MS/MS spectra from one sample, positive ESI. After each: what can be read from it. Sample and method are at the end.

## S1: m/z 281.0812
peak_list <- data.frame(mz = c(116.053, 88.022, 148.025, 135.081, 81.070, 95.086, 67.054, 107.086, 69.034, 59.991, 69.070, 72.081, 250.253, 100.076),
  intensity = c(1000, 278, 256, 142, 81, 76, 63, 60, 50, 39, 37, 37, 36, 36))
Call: Ion C10H21N2OS3+, likely [M+H]+ of C10H20N2OS3; structure open. RT 5.8 min.
Possible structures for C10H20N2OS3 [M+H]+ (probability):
0.47 S-(diethylcarbamothioylsulfanyl) N,N-diethylcarbamothioate, CCN(CC)C(=O)SSC(=S)N(CC)CC
0.53 other
Peak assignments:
148.025 = C5H10NS2+
135.081 = C9H11O+
116.053 = C5H10NS+
107.086 = C8H11+
95.086 = C7H11+
88.022 = C3H6NS+
81.070 = C6H9+
69.034 = C4H5O+
67.054 = C5H7+

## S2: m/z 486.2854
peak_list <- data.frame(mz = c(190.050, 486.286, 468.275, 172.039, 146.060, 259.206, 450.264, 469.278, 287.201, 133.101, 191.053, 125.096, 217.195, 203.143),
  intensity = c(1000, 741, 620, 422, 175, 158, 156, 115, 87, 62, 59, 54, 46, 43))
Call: Tentative composition C28H40NO6+. RT 5.8 min.
Peak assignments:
486.286 = C28H40NO6+ precursor
468.275 = C28H38NO5+ (loss of H2O)
450.264 = C28H36NO4+ (loss of 2 H2O)
287.201 = C19H27O2+
259.206 = C18H27O+
217.195 = C16H25+
203.143 = C14H19O+
190.050 = C10H8NO3+
172.039 = C10H6NO2+
146.060 = C9H8NO+
133.101 = C10H13+
125.096 = C8H13O+

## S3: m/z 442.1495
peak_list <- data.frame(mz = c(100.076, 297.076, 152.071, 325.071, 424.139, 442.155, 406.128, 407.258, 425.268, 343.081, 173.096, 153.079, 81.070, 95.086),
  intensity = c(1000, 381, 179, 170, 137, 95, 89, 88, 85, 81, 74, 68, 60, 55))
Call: Tentative composition C23H24NO8+. RT 5.4 min.
Peak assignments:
424.139 = C23H22NO7+ (loss of H2O)
406.128 = C23H20NO6+ (loss of 2 H2O)
343.081 = C18H15O7+ (loss of C5H9NO)
325.071 = C18H13O6+
297.076 = C17H13O5+
173.096 = C12H13O+
152.071 = C8H10NO2+
100.076 = C5H10NO+
95.086 = C7H11+
81.070 = C6H9+

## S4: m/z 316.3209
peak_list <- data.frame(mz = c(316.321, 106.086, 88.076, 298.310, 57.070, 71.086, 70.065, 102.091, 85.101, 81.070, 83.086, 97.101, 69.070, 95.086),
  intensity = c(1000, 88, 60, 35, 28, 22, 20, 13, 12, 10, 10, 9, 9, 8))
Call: Level 3: related to the [M+H]+ ion of 2,2'-(Tetradecylimino)diethanol, CCCCCCCCCCCCCCN(CCO)CCO, with +CH2 (+14.0157 Da). So [M+H]+ of C19H41NO2. Treat the relationship as a lead only. RT 6.2 min.
Peak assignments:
316.321 = C19H42NO2+ precursor
298.310 = C19H40NO+ (loss of H2O)
106.086 = C4H12NO2+
102.091 = C5H12NO+
88.076 = C4H10NO+
85.101 = C6H13+
83.086 = C6H11+
71.086 = C5H11+
70.065 = C4H8N+
69.070 = C5H9+
57.070 = C4H9+

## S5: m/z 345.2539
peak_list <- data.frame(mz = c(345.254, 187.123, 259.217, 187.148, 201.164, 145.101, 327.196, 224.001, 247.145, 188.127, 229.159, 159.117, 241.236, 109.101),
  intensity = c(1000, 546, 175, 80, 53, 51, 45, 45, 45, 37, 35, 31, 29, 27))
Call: Tentative composition C21H33N2O2+. RT 5.3 min.
Peak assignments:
345.254 = C21H33N2O2+ precursor
259.217 = C17H27N2+ (loss of C4H6O2)
247.145 = C14H19N2O2+ (loss of C7H14)
229.159 = C16H21O+
201.164 = C15H21+
187.148 = C14H19+
187.123 = C12H15N2+
159.117 = C12H15+
145.101 = C11H13+
109.101 = C8H13+

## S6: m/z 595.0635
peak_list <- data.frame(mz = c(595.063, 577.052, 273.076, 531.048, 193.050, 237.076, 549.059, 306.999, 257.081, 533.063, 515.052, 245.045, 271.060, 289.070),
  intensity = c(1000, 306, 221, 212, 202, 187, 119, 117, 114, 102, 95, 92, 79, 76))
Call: Ion C29H20ClO12+, likely [M+H]+ of C29H19ClO12; structure open. RT 6.0 min.
Peak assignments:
595.063 = C29H20ClO12+ precursor
577.052 = C29H18ClO11+ (loss of H2O)
549.059 = C28H18ClO10+ (loss of CH2O2)
533.063 = C28H18ClO9+ (loss of CH2O3)
531.048 = C28H16ClO9+ (loss of CH2O2 + H2O)
515.052 = C28H16ClO8+ (loss of CH4O4)
289.070 = C15H13O6+
273.076 = C15H13O5+
271.060 = C15H11O5+
257.081 = C15H13O4+
245.045 = C13H9O5+
193.050 = C10H9O4+

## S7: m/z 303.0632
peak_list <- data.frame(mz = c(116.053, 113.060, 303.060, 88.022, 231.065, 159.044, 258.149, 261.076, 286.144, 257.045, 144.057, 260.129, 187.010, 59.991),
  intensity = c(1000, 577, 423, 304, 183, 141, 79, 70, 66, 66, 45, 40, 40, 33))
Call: Ion C10H20N2NaOS3+, likely [M+Na]+ of C10H20N2OS3; structure open. This ion alone may not settle the call. RT 5.8 min.
Peak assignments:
303.060 = C10H20N2NaOS3+ precursor
116.053 = C5H10NS+
88.022 = C3H6NS+

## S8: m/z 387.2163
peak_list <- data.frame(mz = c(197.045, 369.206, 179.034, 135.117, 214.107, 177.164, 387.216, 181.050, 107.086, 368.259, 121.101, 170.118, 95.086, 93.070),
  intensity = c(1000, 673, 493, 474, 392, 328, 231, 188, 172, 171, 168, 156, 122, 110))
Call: Composition C23H31O5+; not identified further. RT 6.3 min.
Peak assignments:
387.216 = C23H31O5+ precursor
369.206 = C23H29O4+ (loss of H2O)
197.045 = C9H9O5+
181.050 = C9H9O4+
179.034 = C9H7O4+
177.164 = C13H21+
135.117 = C10H15+
121.101 = C9H13+
107.086 = C8H11+
95.086 = C7H11+
93.070 = C7H9+

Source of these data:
Source: Alternaria
Instrument: Q Exactive
Sample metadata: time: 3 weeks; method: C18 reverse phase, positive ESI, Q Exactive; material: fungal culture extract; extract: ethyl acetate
Dataset: Chemical and Genetic Fungal Diversity
